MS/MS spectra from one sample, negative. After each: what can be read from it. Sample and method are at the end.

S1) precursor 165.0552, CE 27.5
MZ 59.0126 INT 9.7 | MZ 82.0400 INT 7.1 | MZ 93.0335 INT 12.3 | MZ 107.0494 INT 18.8 (C7H7O- (C2H2O2 lost)) | MZ 108.0208 INT 6.8 | MZ 119.0495 INT 14.9 (C8H7O- (CH2O2 lost)) | MZ 121.0287 INT 93.9 (C7H5O2- (C2H4O lost)) | MZ 124.0158 INT 74.3 (C6H4O3-•) | MZ 135.0445 INT 41.6 (C8H7O2- (CH2O lost)) | MZ 137.0237 INT 13.9 (C7H5O3- (C2H4 lost)) | MZ 137.0601 INT 18.6 (C8H9O2- (CO lost)) | MZ 147.0446 INT 17.2 (C9H7O2- (H2O lost)) | MZ 150.0316 INT 27.0 (C8H6O3-•) | MZ 165.0552 INT 100.0 (precursor)
Annotation: Ion formula C9H9O3-; adduct and structure open. Estimated probability 0.99.

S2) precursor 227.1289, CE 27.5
MZ 165.1280 INT 21.6 (C11H17O- (CH2O3 lost)) | MZ 183.1387 INT 100.0 (C11H19O2- (CO2 lost)) | MZ 184.1423 INT 8.4 | MZ 227.1290 INT 27.8 (precursor)
Annotation: Ion formula C12H19O4-; adduct and structure open. Estimated probability 1.00.

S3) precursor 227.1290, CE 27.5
MZ 165.1281 INT 20.1 (C11H17O- (CH2O3 lost)) | MZ 166.1316 INT 2.2 | MZ 183.1387 INT 100.0 (C11H19O2- (CO2 lost)) | MZ 184.1419 INT 8.8 | MZ 209.1183 INT 4.0 (C12H17O3- (H2O lost)) | MZ 227.1289 INT 25.8 (precursor)
Annotation: Ion formula C12H19O4-; adduct and structure open. Estimated probability 1.00.

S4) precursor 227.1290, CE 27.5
MZ 165.1280 INT 20.3 (C11H17O- (CH2O3 lost)) | MZ 183.1387 INT 100.0 (C11H19O2- (CO2 lost)) | MZ 184.1421 INT 8.2 | MZ 209.1182 INT 3.9 | MZ 227.1290 INT 23.7 (precursor)
Annotation: Ion formula C12H19O4-; adduct and structure open. Estimated probability 1.00.

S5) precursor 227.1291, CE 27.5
MZ 80.0256 INT 2.0 | MZ 83.0492 INT 7.1 | MZ 84.0206 INT 3.9 | MZ 163.1125 INT 5.8 (C11H15O- (CH2O2 + H2O lost)) | MZ 165.1281 INT 4.3 (C11H17O- (CH2O3 lost)) | MZ 183.1388 INT 2.4 | MZ 209.1182 INT 100.0 (C12H17O3- (H2O lost)) | MZ 210.1216 INT 9.6 | MZ 227.1288 INT 4.3 (precursor)
Annotation: Ion formula C12H19O4-; adduct and structure open. Estimated probability 1.00.

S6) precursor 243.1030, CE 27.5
MZ 172.0528 INT 12.3 (C11H8O2-•) | MZ 173.0604 INT 16.6 (C11H9O2- (C4H6O lost)) | MZ 185.0605 INT 45.8 (C12H9O2- (C3H6O lost)) | MZ 186.0683 INT 27.8 (C12H10O2-•) | MZ 187.0399 INT 17.6 (C11H7O3- (C4H8 lost)) | MZ 187.0759 INT 13.7 (C12H11O2- (C3H4O lost)) | MZ 199.0400 INT 18.9 (C12H7O3- (C3H8 lost)) | MZ 199.0764 INT 19.5 (C13H11O2- (C2H4O lost)) | MZ 200.0839 INT 15.2 (C13H12O2-•) | MZ 202.0635 INT 10.1 (C12H10O3-•) | MZ 213.0559 INT 20.1 (C13H9O3- (C2H6 lost)) | MZ 214.0634 INT 33.0 (C13H10O3-•) | MZ 215.1076 INT 17.6 (C14H15O2- (CO lost)) | MZ 243.1030 INT 100.0 (precursor)
Annotation: Ion formula C15H15O3-; adduct and structure open. Estimated probability 1.00.

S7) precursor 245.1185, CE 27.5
MZ 147.0444 INT 29.9 (C9H7O2- (C6H10O lost)) | MZ 159.0446 INT 36.1 (C10H7O2- (C5H10O lost)) | MZ 172.0526 INT 5.4 | MZ 173.0603 INT 70.3 (C11H9O2- (C4H8O lost)) | MZ 174.0638 INT 5.8 | MZ 175.0394 INT 8.3 (C10H7O3- (C5H10 lost)) | MZ 187.0760 INT 16.6 (C12H11O2- (C3H6O lost)) | MZ 189.0919 INT 8.9 (C12H13O2- (C3H4O lost)) | MZ 201.0554 INT 10.0 (C12H9O3- (C3H8 lost)) | MZ 204.0784 INT 3.6 | MZ 215.0711 INT 4.7 (C13H11O3- (C2H6 lost)) | MZ 216.0790 INT 72.8 (C13H12O3-•) | MZ 217.0828 INT 7.2 | MZ 245.1184 INT 100.0 (precursor)
Annotation: Ion formula C15H17O3-; adduct and structure open. Estimated probability 0.99.

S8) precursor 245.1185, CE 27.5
MZ 97.0649 INT 14.1 | MZ 146.0367 INT 60.7 (C9H6O2-•) | MZ 147.0449 INT 5.6 (C9H7O2- (C6H10O lost)) | MZ 159.0446 INT 17.1 (C10H7O2- (C5H10O lost)) | MZ 161.0598 INT 3.8 | MZ 162.0316 INT 4.7 | MZ 173.0603 INT 6.9 (C11H9O2- (C4H8O lost)) | MZ 175.0391 INT 4.1 | MZ 187.0397 INT 27.7 (C11H7O3- (C4H10 lost)) | MZ 188.0475 INT 72.1 (C11H8O3-•) | MZ 189.0520 INT 8.1 | MZ 204.0791 INT 11.3 (C12H12O3-•) | MZ 217.1233 INT 5.7 (C14H17O2- (CO lost)) | MZ 245.1185 INT 100.0 (precursor)
Annotation: Ion formula C15H17O3-; adduct and structure open. Estimated probability 1.00.

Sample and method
Study organism: Lespedeza thunbergii subsp. Formosa
MS platform: Q Exactive
Project: Reference metabolome of Lespedeza thunbergii subsp. Formosa, several tissues, redundant spectra removed
